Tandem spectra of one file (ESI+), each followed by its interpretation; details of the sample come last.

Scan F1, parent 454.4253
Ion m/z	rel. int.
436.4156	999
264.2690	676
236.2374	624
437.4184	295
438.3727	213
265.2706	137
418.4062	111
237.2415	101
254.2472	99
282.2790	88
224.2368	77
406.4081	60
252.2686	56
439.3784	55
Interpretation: [M+H]+ of Cer 28:1;O2, C28H55NO3 (rule-based lipid annotation). Sum composition; the individual chains are not resolved. Retention 8.3 min.
Peak formulas, by exact mass: 282.2790 C18H36NO+; 254.2472 C16H32NO+; 252.2686 C17H34N+; 236.2374 C16H30N+; 224.2368 C15H30N+

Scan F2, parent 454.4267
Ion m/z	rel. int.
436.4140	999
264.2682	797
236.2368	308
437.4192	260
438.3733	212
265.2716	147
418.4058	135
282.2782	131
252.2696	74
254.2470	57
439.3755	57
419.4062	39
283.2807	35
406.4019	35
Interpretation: Level 3: Cer 28:1;O2 | C28H55NO3 | [M+H]+. Retention 8.4 min.
Peak formulas, by exact mass: 436.4140 C28H54NO2+; 282.2782 C18H36NO+; 264.2682 C18H34N+; 254.2470 C16H32NO+; 236.2368 C16H30N+

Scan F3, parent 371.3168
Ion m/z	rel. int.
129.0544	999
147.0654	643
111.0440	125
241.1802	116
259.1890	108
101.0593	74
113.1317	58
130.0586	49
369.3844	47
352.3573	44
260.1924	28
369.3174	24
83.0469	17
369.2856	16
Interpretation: [M+H]+ of Di(2-ethylhexyl) adipate (C22H42O4); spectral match. CCCCC(CC)COC(=O)CCCCC(=O)OCC(CC)CCCC. Class: Lipids and lipid-like molecules / Fatty Acyls. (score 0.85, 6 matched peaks). Retention 8.4 min.
Peak formulas, by exact mass: 259.1890 C14H27O4+; 147.0654 C6H11O4+; 129.0544 C6H9O3+; 111.0440 C6H7O2+; 101.0593 C5H9O2+

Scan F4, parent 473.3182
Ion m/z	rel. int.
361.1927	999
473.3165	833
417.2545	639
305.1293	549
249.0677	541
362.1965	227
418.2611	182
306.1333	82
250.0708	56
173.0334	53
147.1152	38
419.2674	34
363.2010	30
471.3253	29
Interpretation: Ion C29H46O3P+, likely [M+H]+ of C29H45O3P; structure open. Confidence 0.94. Retention 8.4 min.
Peak formulas, by exact mass: 473.3165 C29H46O3P+ (precursor); 418.2611 C25H39O3P+•; 417.2545 C25H38O3P+; 361.1927 C21H30O3P+; 305.1293 C17H22O3P+; 249.0677 C13H14O3P+
Possible structures for C29H45O3P [M+H]+ (probability): CC(C)(C)c1ccc(OP(C)(=O)Oc2ccc(C(C)(C)C)cc2C(C)(C)C)c(C(C)(C)C)c1 25%; bis(2,4-ditert-butylphenyl) methyl phosphite, COP(Oc1ccc(C(C)(C)C)cc1C(C)(C)C)Oc1ccc(C(C)(C)C)cc1C(C)(C)C 14%; Cc1cc(C(C)(C)C)c(OP(O)Oc2ccc(C(C)(C)C)cc2C(C)(C)C)c(C(C)(C)C)c1 11%; none of these 50%

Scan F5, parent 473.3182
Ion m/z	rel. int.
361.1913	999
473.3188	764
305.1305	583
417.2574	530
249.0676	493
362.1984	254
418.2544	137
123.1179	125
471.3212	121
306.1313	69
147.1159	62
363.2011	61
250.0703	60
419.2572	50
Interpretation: Ion C29H46O3P+, likely [M+H]+ of C29H45O3P; structure open. Likely class: Benzene and substituted derivatives. Confidence 0.91. Retention 8.4 min.
Peak formulas, by exact mass: 473.3188 C29H46O3P+ (precursor); 362.1984 C21H31O3P+•; 361.1913 C21H30O3P+; 249.0676 C13H14O3P+; 147.1159 C11H15+
Possible structures for C29H45O3P [M+H]+ (probability): CC(C)(C)c1ccc(OP(C)(=O)Oc2ccc(C(C)(C)C)cc2C(C)(C)C)c(C(C)(C)C)c1 25%; bis(2,4-ditert-butylphenyl) methyl phosphite, COP(Oc1ccc(C(C)(C)C)cc1C(C)(C)C)Oc1ccc(C(C)(C)C)cc1C(C)(C)C 14%; Cc1cc(C(C)(C)C)c(OP(O)Oc2ccc(C(C)(C)C)cc2C(C)(C)C)c(C(C)(C)C)c1 11%; none of these 50%

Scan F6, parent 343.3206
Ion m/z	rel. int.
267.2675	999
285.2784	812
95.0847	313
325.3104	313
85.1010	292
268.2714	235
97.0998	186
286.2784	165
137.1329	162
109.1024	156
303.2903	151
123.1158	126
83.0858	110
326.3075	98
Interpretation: Ion C21H43O3+, likely [M+H]+ of C21H42O3; structure open. Likely class: Fatty Acyls. Confidence 0.97. Retention 8.5 min.
Peak formulas, by exact mass: 285.2784 C18H37O2+; 267.2675 C18H35O+; 137.1329 C10H17+; 123.1158 C9H15+; 95.0847 C7H11+; 85.1010 C6H13+; 83.0858 C6H11+
Possible structures for C21H42O3 [M+H]+ (probability): Propylene glycol monostearate, CCCCCCCCCCCCCCCCCC(=O)OCC(C)O 30%; 1-hydroxypropan-2-yl octadecanoate, CCCCCCCCCCCCCCCCCC(=O)OC(C)CO 5%; 3-hydroxypropyl octadecanoate, CCCCCCCCCCCCCCCCCC(=O)OCCCO 5%; none of these 60%

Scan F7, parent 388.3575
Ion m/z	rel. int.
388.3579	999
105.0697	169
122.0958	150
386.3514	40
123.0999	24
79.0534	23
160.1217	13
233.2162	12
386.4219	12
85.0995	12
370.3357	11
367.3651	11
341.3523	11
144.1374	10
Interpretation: Ion C26H46NO+, likely [M+H]+ of C26H45NO; structure open. Confidence 0.94. Retention 8.6 min.
Peak formulas, by exact mass: 388.3579 C26H46NO+ (precursor); 144.1374 C8H18NO+; 122.0958 C8H12N+; 105.0697 C8H9+; 79.0534 C6H7+
Possible structures for C26H45NO [M+H]+ (probability): N-(2-phenylethyl)octadecanamide, CCCCCCCCCCCCCCCCCC(=O)NCCc1ccccc1 (in silico) 11%; none of these 89%

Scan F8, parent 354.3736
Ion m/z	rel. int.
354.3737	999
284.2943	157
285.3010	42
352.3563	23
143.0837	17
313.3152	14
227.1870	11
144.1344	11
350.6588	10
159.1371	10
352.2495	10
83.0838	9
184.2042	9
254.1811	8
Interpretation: Ion C23H48NO+, likely [M+H]+ of C23H47NO; structure open. Confidence 0.95. Retention 8.7 min.
Peak formulas, by exact mass: 354.3737 C23H48NO+ (precursor); 284.2943 C18H38NO+

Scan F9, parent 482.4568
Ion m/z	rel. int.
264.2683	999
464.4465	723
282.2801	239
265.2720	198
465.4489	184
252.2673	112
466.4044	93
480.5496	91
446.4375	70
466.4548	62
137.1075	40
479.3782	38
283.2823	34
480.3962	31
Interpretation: Fragments are those of a ceramide. Mass fits Cer 18:1;O2/12:0, C30H59NO3, as [M+H]+. Double-bond positions are not determined. Retention 8.8 min.
Peak formulas, by exact mass: 464.4465 C30H58NO2+; 264.2683 C18H34N+; 252.2673 C17H34N+

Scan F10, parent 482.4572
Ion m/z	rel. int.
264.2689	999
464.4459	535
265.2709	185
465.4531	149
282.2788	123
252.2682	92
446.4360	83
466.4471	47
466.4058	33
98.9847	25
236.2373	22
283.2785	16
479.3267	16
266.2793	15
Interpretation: Level 3: Cer 18:1;O2/12:0 | C30H59NO3 | [M+H]+. Retention 8.8 min.
Peak formulas, by exact mass: 464.4459 C30H58NO2+; 446.4360 C30H56NO+; 282.2788 C18H36NO+; 252.2682 C17H34N+

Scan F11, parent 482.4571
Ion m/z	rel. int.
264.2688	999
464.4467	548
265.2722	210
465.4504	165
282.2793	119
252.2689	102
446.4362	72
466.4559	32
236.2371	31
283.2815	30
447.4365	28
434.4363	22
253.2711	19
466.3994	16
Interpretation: Level 3: Cer 18:1;O2/12:0 | C30H59NO3 | [M+H]+. Retention 8.8 min.
Peak formulas, by exact mass: 282.2793 C18H36NO+

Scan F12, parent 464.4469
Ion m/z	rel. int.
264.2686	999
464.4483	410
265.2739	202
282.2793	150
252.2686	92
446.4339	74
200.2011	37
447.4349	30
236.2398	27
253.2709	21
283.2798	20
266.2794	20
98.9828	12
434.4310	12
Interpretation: Composition C30H58NO2+; not identified further. Likely class: Sphingolipids. Confidence 0.98. Retention 8.8 min.
Peak formulas, by exact mass: 464.4483 C30H58NO2+ (precursor); 446.4339 C30H56NO+; 282.2793 C18H36NO+; 264.2686 C18H34N+; 252.2686 C17H34N+

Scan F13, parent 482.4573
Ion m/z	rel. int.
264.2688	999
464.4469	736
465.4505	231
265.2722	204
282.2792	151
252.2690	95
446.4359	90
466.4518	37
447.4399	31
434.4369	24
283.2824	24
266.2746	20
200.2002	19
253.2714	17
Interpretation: Head-group and chain ions give ceramide: Cer 18:1;O2/12:0, C30H59NO3, [M+H]+. Retention 8.8 min.
Peak formulas, by exact mass: 446.4359 C30H56NO+; 282.2792 C18H36NO+

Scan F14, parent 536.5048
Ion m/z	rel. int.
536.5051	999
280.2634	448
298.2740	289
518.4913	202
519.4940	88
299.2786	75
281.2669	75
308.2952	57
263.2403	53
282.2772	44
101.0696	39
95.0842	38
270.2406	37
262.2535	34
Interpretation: Ion C34H66NO3+, likely [M+H]+ of C34H65NO3; structure open. Confidence 0.93. Retention 8.9 min.
Peak formulas, by exact mass: 536.5051 C34H66NO3+ (precursor); 518.4913 C34H64NO2+; 298.2740 C18H36NO2+; 282.2772 C18H36NO+; 280.2634 C18H34NO+; 95.0842 C7H11+

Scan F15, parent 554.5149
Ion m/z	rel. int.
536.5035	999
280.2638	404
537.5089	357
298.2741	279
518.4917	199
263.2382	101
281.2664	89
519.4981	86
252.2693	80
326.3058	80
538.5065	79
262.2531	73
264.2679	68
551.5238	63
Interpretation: [M+H]+ of Cer 34:1;O3, C34H67NO4. Confidence 0.92. Retention 9.0 min.
Peak formulas, by exact mass: 536.5035 C34H66NO3+; 518.4917 C34H64NO2+; 298.2741 C18H36NO2+; 264.2679 C18H34N+; 262.2531 C18H32N+

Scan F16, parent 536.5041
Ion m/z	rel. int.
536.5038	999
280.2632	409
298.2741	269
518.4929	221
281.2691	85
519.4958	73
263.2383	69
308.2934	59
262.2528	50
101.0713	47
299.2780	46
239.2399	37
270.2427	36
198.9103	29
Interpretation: Ion C34H66NO3+, likely [M+H]+ of C34H65NO3; structure open. Confidence 0.93. Retention 9.0 min.
Peak formulas, by exact mass: 536.5038 C34H66NO3+ (precursor); 518.4929 C34H64NO2+; 308.2934 C20H38NO+; 298.2741 C18H36NO2+; 280.2632 C18H34NO+; 270.2427 C16H32NO2+; 262.2528 C18H32N+

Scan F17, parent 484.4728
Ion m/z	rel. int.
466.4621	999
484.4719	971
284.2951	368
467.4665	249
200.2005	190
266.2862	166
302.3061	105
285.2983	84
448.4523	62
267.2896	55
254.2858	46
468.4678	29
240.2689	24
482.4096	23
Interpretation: Lipid Cer 30:0;O2 (C30H61NO3, [M+H]+), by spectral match. Retention 9.0 min.
Peak formulas, by exact mass: 484.4719 C30H62NO3+ (precursor); 466.4621 C30H60NO2+; 200.2005 C12H26NO+

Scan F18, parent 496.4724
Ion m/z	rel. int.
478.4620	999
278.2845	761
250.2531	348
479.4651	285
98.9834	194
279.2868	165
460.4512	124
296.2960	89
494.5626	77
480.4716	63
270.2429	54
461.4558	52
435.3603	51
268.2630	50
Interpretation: Ion C31H62NO3+, likely [M+H]+ of C31H61NO3; structure open. Confidence 0.98. Retention 9.1 min.
Peak formulas, by exact mass: 478.4620 C31H60NO2+; 460.4512 C31H58NO+; 270.2429 C16H32NO2+; 268.2630 C17H34NO+; 250.2531 C17H32N+

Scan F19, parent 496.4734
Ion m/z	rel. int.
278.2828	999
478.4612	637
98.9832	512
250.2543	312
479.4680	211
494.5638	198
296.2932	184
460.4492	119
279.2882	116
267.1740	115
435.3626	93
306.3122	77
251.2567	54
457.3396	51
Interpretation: Ion C31H62NO3+, likely [M+H]+ of C31H61NO3; structure open. Confidence 0.97. Retention 9.1 min.
Peak formulas, by exact mass: 478.4612 C31H60NO2+; 460.4492 C31H58NO+; 296.2932 C19H38NO+; 278.2828 C19H36N+

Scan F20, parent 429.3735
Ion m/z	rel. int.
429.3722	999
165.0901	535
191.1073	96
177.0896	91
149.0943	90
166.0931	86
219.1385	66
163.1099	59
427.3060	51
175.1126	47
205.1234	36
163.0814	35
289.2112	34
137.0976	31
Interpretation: Composition C29H49O2+; not identified further. Confidence 0.97. Retention 9.1 min.
Peak formulas, by exact mass: 429.3722 C29H49O2+ (precursor); 177.0896 C11H13O2+; 165.0901 C10H13O2+

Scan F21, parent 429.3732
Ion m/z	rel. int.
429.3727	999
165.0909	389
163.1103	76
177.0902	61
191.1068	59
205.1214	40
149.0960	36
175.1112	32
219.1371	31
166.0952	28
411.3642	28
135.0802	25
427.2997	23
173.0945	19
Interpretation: Composition C29H49O2+; not identified further. Likely class: Prenol lipids. Confidence 0.98. Retention 9.2 min.
Peak formulas, by exact mass: 429.3727 C29H49O2+ (precursor); 219.1371 C14H19O2+; 205.1214 C13H17O2+; 191.1068 C12H15O2+; 177.0902 C11H13O2+; 175.1112 C12H15O+; 165.0909 C10H13O2+; 163.1103 C11H15O+; 149.0960 C10H13O+; 135.0802 C9H11O+
Possible structures for C29H48O2 [M+H]+ (probability): Cc1c(C)c2c(c(C)c1O)CCC(C)(C=CCC(C)CCCC(C)CCCC(C)C)O2 26%; none of these 74%

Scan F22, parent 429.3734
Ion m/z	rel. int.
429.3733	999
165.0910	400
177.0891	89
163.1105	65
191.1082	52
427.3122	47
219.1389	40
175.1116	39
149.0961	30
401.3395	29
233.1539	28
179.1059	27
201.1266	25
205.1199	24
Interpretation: Composition C29H49O2+; not identified further. Likely class: Prenol lipids. Confidence 0.99. Retention 9.2 min.
Peak formulas, by exact mass: 429.3733 C29H49O2+ (precursor); 401.3395 C27H45O2+; 201.1266 C14H17O+; 179.1059 C11H15O2+; 175.1116 C12H15O+; 165.0910 C10H13O2+; 163.1105 C11H15O+; 149.0961 C10H13O+
Possible structures (probability): Cc1c(C)c2c(c(C)c1O)C=CC(C)(CCCC(C)CCCC(C)CCCC(C)C)O2 as [M+H]+ 12%; Tocopherylquinone, CC1=C(C)C(=O)C(CCC(C)(O)CCCC(C)CCCC(C)CCCC(C)C)=C(C)C1=O as [M+H-H2O]+ 9%; Cc1c(C)c2c(c(C)c1O)CCC(C)(CCCC(C)CCCC(C)CCCC(C)(C)O)O2 as [M+H-H2O]+ 4%; 13-hydroxy-alpha-tocopherol, Cc1c(C)c2c(c(C)c1O)CCC(C)(CCCC(C)CCCC(C)CCCC(C)CO)O2 as [M+H-H2O]+ 3%; none of these 72%

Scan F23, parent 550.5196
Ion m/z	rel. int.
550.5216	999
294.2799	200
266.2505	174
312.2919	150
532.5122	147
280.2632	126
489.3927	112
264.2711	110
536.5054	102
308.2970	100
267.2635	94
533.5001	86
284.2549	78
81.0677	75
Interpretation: No confident match or formula. Retention 9.2 min.

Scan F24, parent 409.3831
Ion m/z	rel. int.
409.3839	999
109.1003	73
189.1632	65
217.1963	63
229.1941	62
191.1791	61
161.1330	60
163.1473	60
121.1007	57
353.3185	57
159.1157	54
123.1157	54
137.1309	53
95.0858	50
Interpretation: Composition C30H49+; not identified further. Confidence 1.00. Retention 9.2 min.
Peak formulas, by exact mass: 409.3839 C30H49+ (precursor); 353.3185 C26H41+; 229.1941 C17H25+; 191.1791 C14H23+; 189.1632 C14H21+; 163.1473 C12H19+; 159.1157 C12H15+; 123.1157 C9H15+; 121.1007 C9H13+; 109.1003 C8H13+; 95.0858 C7H11+

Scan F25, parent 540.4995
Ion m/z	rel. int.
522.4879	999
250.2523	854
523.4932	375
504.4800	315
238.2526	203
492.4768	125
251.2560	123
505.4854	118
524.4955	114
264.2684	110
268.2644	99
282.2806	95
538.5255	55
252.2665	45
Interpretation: Composition C33H66NO4+; not identified further. Confidence 1.00. Retention 9.3 min.
Peak formulas, by exact mass: 522.4879 C33H64NO3+; 492.4768 C32H62NO2+; 264.2684 C18H34N+; 250.2523 C17H32N+; 238.2526 C16H32N+

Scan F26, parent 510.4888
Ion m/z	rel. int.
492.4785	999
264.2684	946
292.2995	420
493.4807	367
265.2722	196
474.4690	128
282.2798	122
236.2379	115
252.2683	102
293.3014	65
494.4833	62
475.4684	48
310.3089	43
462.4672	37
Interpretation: Cer 32:1;O2, C32H63NO3, [M+H]+; ceramide by its class-specific fragments. Retention 9.3 min.
Peak formulas, by exact mass: 310.3089 C20H40NO+; 292.2995 C20H38N+; 264.2684 C18H34N+; 252.2683 C17H34N+

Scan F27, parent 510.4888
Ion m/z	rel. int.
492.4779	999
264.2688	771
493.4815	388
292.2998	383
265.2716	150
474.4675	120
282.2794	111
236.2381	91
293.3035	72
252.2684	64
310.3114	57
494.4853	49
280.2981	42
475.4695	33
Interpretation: Lipid: Cer 32:1;O2 (C32H63NO3, [M+H]+). Retention 9.4 min.
Peak formulas, by exact mass: 492.4779 C32H62NO2+; 292.2998 C20H38N+; 282.2794 C18H36NO+; 280.2981 C19H38N+; 264.2688 C18H34N+; 252.2684 C17H34N+

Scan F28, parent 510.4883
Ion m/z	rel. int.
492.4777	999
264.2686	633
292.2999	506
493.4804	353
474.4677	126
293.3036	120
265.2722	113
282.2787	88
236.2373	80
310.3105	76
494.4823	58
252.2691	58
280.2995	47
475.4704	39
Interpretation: ceramide; Cer 32:1;O2; C32H63NO3; [M+H]+. Sum composition; the individual chains are not resolved. Retention 9.4 min.
Peak formulas, by exact mass: 492.4777 C32H62NO2+; 310.3105 C20H40NO+; 292.2999 C20H38N+; 282.2787 C18H36NO+; 280.2995 C19H38N+; 264.2686 C18H34N+; 236.2373 C16H30N+

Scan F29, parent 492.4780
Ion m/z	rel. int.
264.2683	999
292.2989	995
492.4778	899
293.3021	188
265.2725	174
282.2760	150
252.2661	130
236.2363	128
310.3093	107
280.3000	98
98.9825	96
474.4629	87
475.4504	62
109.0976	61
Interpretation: Composition C32H62NO2+; not identified further. Confidence 0.99. Retention 9.4 min.
Peak formulas, by exact mass: 492.4778 C32H62NO2+ (precursor); 475.4504 C32H59O2+; 310.3093 C20H40NO+; 292.2989 C20H38N+; 280.3000 C19H38N+; 264.2683 C18H34N+; 236.2363 C16H30N+

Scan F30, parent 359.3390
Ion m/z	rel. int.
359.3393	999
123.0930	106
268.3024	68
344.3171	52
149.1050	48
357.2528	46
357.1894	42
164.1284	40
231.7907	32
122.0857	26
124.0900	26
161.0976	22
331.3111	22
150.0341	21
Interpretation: No annotation. Retention 9.5 min.

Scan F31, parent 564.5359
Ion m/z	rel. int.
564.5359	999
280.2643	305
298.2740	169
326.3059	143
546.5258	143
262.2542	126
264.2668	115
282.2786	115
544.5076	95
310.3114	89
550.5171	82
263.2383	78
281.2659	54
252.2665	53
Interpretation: Fragments are those of a ceramide. Mass fits Cer 18:1;O2/18:1, C36H69NO3, as [M+H]+. Retention 9.5 min.
Peak formulas, by exact mass: 564.5359 C36H70NO3+ (precursor); 550.5171 C35H68NO3+; 298.2740 C18H36NO2+; 282.2786 C18H36NO+; 264.2668 C18H34N+

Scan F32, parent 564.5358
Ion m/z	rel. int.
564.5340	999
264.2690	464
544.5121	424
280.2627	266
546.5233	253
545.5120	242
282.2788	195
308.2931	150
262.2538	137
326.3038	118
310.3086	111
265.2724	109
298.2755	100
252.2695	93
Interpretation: Cer 18:1;O2/18:1, C36H69NO3, [M+H]+; ceramide by its class-specific fragments. Double-bond positions are not determined. Retention 9.5 min.
Peak formulas, by exact mass: 564.5340 C36H70NO3+ (precursor); 546.5233 C36H68NO2+; 326.3038 C20H40NO2+; 310.3086 C20H40NO+; 308.2931 C20H38NO+; 282.2788 C18H36NO+; 280.2627 C18H34NO+

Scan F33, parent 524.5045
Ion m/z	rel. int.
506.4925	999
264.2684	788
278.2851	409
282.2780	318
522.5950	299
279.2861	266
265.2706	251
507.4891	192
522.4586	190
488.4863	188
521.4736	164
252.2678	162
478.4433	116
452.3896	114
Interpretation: ceramide; Cer 33:1;O2; C33H65NO3; [M+H]+. Retention 9.6 min.
Peak formulas, by exact mass: 506.4925 C33H64NO2+; 282.2780 C18H36NO+; 264.2684 C18H34N+; 252.2678 C17H34N+

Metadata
Organism or sample type: Homo sapiens
Mass spectrometer: maXis
Study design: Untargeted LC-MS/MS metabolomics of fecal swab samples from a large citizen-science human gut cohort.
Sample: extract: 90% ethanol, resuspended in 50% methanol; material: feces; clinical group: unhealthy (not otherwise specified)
Dataset: AmericanGut3K dataset
